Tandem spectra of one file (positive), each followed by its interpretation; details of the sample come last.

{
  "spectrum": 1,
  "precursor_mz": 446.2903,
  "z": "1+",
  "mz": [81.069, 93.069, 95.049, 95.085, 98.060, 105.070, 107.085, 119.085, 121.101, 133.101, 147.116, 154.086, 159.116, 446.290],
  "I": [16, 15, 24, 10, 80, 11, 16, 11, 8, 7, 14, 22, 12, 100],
  "ion": ["C6H9+", "C7H9+", "C6H7O+", "C7H11+", "C5H8NO+", "C8H9+", "C8H11+", "C9H11+", "C9H13+", "", "C11H15+", "C8H12NO2+", "C12H15+", "C26H40NO5+ (precursor)"]
}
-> The ion is C26H40NO5+. RT 9.5 min.

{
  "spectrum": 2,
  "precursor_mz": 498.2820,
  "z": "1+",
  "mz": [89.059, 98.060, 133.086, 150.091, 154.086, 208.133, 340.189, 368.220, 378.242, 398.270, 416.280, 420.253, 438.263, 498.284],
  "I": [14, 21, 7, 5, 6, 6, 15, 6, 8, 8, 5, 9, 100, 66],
  "ion": ["", "C5H8NO+", "", "C9H12NO+", "C8H12NO2+", "C12H18NO2+", "", "C21H31NNaO3+", "C25H32NO2+", "", "C25H38NO4+ (C2H3NaO2 lost)", "C27H34NO3+ (H7NaO3 lost)", "C27H36NO4+ (H5NaO2 lost)", "C27H41NNaO6+ (precursor)"]
}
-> C27H41NNaO6+; most likely C27H41NO6 as [M+Na]+. No structure assigned. RT 9.7 min.
Possible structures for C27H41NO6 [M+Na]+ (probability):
  CC(=O)OC(C)C=CC(=O)NC1CC(C)C(CC=C(C)C=CC2CC3(CCO2)OC3C)OC1C, p=4%
  CC(=O)CC1CC2(CO2)CC(C=CC(C)=CCC2OC(C)C(NC(=O)C=CC(C)O)CC2C)O1, p=4%
  CC(=O)OC(C)C=CC(=O)NC1CCC(CC=C(C)C=CC2OC(C)(C)CC3(CO3)C2O)CC1, p=4%
  something else, p=88%

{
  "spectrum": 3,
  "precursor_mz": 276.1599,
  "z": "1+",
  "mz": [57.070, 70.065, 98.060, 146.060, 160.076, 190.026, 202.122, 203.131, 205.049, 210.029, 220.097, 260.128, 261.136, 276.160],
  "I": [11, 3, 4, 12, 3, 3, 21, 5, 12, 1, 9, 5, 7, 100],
  "ion": ["C4H9+", "C4H8N+", "C5H8NO+", "C9H8NO+", "C10H10NO+", "", "C13H16NO+ (C3H6O2 lost)", "C13H17NO+•", "", "", "C12H14NO3+ (C4H8 lost)", "C15H18NO3+ (CH4 lost)", "C15H19NO3+•", "C16H22NO3+ (precursor)"]
}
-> C16H22NO3+; most likely C16H21NO3 as [M+H]+. No structure assigned. RT 9.8 min.

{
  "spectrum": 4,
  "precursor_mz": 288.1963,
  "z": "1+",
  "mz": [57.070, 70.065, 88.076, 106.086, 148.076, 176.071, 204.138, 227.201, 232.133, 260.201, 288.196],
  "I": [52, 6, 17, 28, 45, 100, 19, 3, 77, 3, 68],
  "ion": ["C4H9+", "C4H8N+", "C4H10NO+", "C4H12NO2+", "C9H10NO+", "C10H10NO2+", "C13H18NO+ (C5H8O lost)", "", "C14H18NO2+ (C4H8 lost)", "", "C18H26NO2+ (precursor)"]
}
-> The ion is C18H26NO2+. RT 9.9 min.

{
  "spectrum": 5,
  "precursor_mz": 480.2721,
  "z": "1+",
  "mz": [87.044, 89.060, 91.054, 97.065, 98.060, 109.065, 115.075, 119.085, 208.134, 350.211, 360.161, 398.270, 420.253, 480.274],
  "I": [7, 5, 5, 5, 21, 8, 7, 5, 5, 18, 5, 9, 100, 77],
  "ion": ["C4H7O2+", "", "C7H7+", "C6H9O+", "C5H8NO+", "C7H9O+", "C6H11O2+", "C9H11+", "C12H18NO2+", "C23H28NO2+", "", "", "C27H34NO3+ (H5NaO2 lost)", "C27H39NNaO5+ (precursor)"]
}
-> C27H39NNaO5+; most likely C27H39NO5 as [M+Na]+. No structure assigned. RT 10.0 min.

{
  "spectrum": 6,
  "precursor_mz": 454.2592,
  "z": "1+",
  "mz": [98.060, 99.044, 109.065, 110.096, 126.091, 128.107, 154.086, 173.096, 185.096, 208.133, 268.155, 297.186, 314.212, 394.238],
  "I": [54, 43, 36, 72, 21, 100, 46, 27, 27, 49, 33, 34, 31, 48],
  "ion": ["C5H8NO+", "C5H7O2+", "C7H9O+", "C7H12N+", "C7H12NO+", "C7H14NO+", "C8H12NO2+", "C12H13O+", "C13H13O+", "C12H18NO2+", "C14H22NO4+", "C20H25O2+", "C20H28NO2+", "C25H32NO3+ (C2H4O2 lost)"]
}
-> The ion is C27H36NO5+. RT 10.0 min.

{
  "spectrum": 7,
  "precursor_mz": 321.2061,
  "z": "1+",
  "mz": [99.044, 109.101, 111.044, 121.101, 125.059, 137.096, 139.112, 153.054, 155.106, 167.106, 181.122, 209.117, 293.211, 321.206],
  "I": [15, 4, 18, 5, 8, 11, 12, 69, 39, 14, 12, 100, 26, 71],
  "ion": ["C5H7O2+", "C8H13+", "C6H7O2+", "C9H13+", "C7H9O2+", "C9H13O+", "C9H15O+", "C8H9O3+", "C9H15O2+", "C10H15O2+", "C11H17O2+", "C12H17O3+", "C18H29O3+ (CO lost)", "C19H29O4+ (precursor)"]
}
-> C19H29O4+; most likely C19H28O4 as [M+H]+. No structure assigned. RT 10.0 min.

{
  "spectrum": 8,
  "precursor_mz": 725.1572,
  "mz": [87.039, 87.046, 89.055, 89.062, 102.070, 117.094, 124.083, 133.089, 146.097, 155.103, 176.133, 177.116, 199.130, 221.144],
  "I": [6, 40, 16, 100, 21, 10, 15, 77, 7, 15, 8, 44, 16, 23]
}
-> No annotation. RT 10.0 min.

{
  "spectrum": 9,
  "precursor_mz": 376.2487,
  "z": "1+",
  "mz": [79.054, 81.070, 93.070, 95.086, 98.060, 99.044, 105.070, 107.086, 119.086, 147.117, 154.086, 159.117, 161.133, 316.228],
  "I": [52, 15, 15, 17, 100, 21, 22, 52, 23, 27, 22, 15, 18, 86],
  "ion": ["C6H7+", "C6H9+", "C7H9+", "C7H11+", "C5H8NO+", "C5H7O2+", "C8H9+", "C8H11+", "C9H11+", "C11H15+", "C8H12NO2+", "C12H15+", "C12H17+", "C20H30NO2+ (C2H4O2 lost)"]
}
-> The ion is C22H34NO4+. RT 10.1 min.

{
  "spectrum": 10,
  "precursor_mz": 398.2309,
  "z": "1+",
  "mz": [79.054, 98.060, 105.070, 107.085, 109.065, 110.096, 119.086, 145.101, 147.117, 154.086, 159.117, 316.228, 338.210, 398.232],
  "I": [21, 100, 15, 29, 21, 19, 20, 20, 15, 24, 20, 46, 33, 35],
  "ion": ["C6H7+", "C5H8NO+", "C8H9+", "C8H11+", "C7H9O+", "C7H12N+", "C9H11+", "C11H13+", "C11H15+", "C8H12NO2+", "C12H15+", "", "", "C22H33NNaO4+ (precursor)"]
}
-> C22H33NNaO4+; most likely C22H33NO4 as [M+Na]+. No structure assigned. RT 10.1 min.

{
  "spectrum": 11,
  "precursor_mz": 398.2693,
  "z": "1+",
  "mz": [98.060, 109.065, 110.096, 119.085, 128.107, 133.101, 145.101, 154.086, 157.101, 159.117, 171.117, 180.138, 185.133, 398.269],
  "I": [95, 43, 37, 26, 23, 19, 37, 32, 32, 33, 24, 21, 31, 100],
  "ion": ["C5H8NO+", "C7H9O+", "C7H12N+", "C9H11+", "C7H14NO+", "", "C11H13+", "C8H12NO2+", "C12H13+", "C12H15+", "C13H15+", "C11H18NO+", "C14H17+", "C25H36NO3+ (precursor)"]
}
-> Tentative composition C25H36NO3+. RT 10.2 min.

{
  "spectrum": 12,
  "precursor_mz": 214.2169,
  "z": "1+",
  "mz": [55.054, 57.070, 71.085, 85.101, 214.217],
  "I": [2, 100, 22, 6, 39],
  "ion": ["", "C4H9+", "C5H11+", "C6H13+", "C13H28NO+ (precursor)"]
}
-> The ion is C13H28NO+. RT 10.5 min.

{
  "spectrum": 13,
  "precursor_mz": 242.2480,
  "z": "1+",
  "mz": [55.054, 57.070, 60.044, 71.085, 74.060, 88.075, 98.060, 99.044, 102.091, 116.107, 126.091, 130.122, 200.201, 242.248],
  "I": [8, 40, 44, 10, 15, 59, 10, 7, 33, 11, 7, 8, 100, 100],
  "ion": ["C4H7+", "C4H9+", "C2H6NO+", "C5H11+", "C3H8NO+", "C4H10NO+", "", "", "C5H12NO+", "C6H14NO+", "", "C7H16NO+", "C12H26NO+ (C3H6 lost)", "C15H32NO+ (precursor)"]
}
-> C15H32NO+; most likely C15H31NO as [M+H]+. No structure assigned. RT 10.5 min.

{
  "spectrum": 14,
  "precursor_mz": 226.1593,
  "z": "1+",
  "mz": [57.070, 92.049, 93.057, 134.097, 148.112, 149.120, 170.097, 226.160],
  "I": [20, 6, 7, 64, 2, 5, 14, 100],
  "ion": ["C4H9+", "C6H6N+", "C6H7N+•", "C9H12N+ (C7H8 lost)", "", "", "C12H12N+ (C4H8 lost)", "C16H20N+ (precursor)"]
}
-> The ion is C16H20N+. Likely class: Benzene and substituted derivatives. RT 10.5 min.

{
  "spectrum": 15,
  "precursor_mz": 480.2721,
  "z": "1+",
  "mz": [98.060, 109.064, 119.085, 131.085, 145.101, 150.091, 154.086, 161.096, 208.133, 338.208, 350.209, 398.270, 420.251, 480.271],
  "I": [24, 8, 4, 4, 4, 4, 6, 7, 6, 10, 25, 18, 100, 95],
  "ion": ["C5H8NO+", "C7H9O+", "C9H11+", "C10H11+", "C11H13+", "", "C8H12NO2+", "C11H13O+", "C12H18NO2+", "C20H29NNaO2+", "C21H29NNaO2+", "C25H36NO3+ (C2H3NaO2 lost)", "C25H35NNaO3+ (C2H4O2 lost)", "C27H39NNaO5+ (precursor)"]
}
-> C27H39NNaO5+; most likely C27H39NO5 as [M+Na]+. No structure assigned. RT 10.6 min.

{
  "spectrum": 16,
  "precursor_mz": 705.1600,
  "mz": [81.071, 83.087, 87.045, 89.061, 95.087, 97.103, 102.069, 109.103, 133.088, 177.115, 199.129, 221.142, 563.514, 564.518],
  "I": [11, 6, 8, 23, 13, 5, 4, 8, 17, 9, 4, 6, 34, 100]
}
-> No confident match or formula. RT 11.0 min.

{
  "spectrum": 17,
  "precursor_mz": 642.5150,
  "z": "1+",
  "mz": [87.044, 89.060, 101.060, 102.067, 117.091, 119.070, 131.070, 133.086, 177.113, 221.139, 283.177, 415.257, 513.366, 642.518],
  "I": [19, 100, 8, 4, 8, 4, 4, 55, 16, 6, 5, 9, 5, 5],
  "ion": ["C4H7O2+", "C4H9O2+", "C5H9O2+", "", "C6H13O2+", "C5H11O3+", "C6H11O3+", "", "C8H17O4+", "C10H21O5+", "", "", "", "C33H72NO10+ (precursor)"]
}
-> C33H72NO10+; most likely C33H68O10 as [M+NH4]+. No structure assigned. RT 11.3 min.

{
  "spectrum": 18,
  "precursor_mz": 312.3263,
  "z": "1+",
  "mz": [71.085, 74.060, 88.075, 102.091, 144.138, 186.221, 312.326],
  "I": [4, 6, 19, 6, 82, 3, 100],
  "ion": ["C5H11+", "C3H8NO+", "C4H10NO+", "C5H12NO+", "C8H18NO+", "", "C20H42NO+ (precursor)"]
}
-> C20H42NO+; most likely C20H41NO as [M+H]+. No structure assigned. Likely class: Fatty Acyls. RT 11.7 min.
Possible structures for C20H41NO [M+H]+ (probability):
  N-dodecyloctanamide, CCCCCCCCCCCCNC(=O)CCCCCCC, p=47%
  something else, p=53%

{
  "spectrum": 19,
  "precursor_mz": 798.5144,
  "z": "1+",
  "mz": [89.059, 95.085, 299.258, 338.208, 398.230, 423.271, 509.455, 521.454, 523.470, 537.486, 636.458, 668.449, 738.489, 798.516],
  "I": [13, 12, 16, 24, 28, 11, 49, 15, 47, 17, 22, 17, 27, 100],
  "ion": ["C4H9O2+", "C7H11+", "C18H35O3+", "C15H33NO5P+", "C17H37NO7P+", "", "C32H61O4+", "C33H61O4+", "C33H63O4+", "C34H65O4+", "C33H67NO8P+", "C33H67NO10P+", "C37H73NO11P+ (C2H4O2 lost)", "C39H77NO13P+ (precursor)"]
}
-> The ion is best explained as C39H77NO13P+. RT 11.8 min.

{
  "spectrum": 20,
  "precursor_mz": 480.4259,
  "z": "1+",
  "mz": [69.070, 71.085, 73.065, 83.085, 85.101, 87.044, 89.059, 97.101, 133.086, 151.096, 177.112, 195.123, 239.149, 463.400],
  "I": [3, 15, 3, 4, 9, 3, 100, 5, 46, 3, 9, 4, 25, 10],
  "ion": ["", "C5H11+", "", "", "C6H13+", "", "", "C7H13+", "", "", "", "C8H19O5+", "C10H23O6+", "C26H55O6+ (NH3 lost)"]
}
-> C26H58NO6+; most likely C26H54O6 as [M+NH4]+. No structure assigned. Likely class: Organooxygen compounds. RT 12.2 min.
Possible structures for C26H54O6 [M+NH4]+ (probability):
  2-[2-[2-[2-(2-hexadecoxyethoxy)ethoxy]ethoxy]ethoxy]ethanol, CCCCCCCCCCCCCCCCOCCOCCOCCOCCOCCO, p=48%
  something else, p=52%

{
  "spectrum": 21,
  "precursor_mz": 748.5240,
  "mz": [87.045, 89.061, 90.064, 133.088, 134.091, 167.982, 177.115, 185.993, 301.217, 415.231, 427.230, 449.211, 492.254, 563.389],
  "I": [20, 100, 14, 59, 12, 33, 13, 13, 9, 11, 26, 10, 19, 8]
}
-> Unassigned. RT 12.6 min.

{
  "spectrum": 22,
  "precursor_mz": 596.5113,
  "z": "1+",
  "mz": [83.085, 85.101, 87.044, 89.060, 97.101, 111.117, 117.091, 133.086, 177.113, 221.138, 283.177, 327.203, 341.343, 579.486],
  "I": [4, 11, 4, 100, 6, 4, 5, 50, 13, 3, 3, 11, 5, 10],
  "ion": ["C6H11+", "C6H13+", "C4H7O2+", "", "C7H13+", "", "C6H13O2+", "", "", "", "", "", "", ""]
}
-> C32H70NO8+; most likely C32H66O8 as [M+NH4]+. No structure assigned. Likely class: Organooxygen compounds. RT 13.0 min.
Possible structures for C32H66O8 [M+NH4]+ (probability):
  CCCCCCCCCCCCCCCCCCOCCOCCOCCOCCOCCOCCOCCO, p=51%
  something else, p=49%

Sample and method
Organism or sample type: Burkholderia
Mass spectrometer: Orbitrap ID-X
Medium: M9
Extract: XAD resin
Method: Orbitrap ID-X LC-MS/MS
Title: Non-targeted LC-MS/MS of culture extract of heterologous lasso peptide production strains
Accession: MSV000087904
